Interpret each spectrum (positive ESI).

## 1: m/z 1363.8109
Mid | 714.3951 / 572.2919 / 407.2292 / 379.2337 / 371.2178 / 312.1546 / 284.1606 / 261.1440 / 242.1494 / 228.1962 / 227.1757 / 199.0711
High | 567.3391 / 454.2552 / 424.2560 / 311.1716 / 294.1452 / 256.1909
No annotation. Eluted at 7.2 min.

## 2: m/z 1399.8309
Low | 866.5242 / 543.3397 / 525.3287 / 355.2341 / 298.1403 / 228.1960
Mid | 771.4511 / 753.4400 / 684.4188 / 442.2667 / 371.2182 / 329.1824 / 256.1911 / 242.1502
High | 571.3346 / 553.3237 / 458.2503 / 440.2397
No annotation. Eluted at 7.0 min.

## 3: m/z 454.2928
Low | 436.2484 / 257.2477 / 239.2371 / 109.1014
Mid | 314.2774
High | 313.2740 [C19H37O3+]
Lipid: LPE 16:0 (C21H44NO7P, [M+H]+). Eluted at 7.1 min.

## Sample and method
Source: Pseudomonas sp. GM16
MS platform: Q Exactive
Study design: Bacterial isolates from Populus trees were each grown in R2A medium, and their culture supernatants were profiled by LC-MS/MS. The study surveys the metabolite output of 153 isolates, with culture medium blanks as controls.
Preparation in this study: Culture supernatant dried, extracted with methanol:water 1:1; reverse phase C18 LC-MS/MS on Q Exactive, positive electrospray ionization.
Extract: methanol-water (1:1)
Strain: Pseudomonas sp. GM16
Material: culture supernatant
Method: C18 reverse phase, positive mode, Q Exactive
Medium: R2A
Study: Populus trees 153 microbial isolates
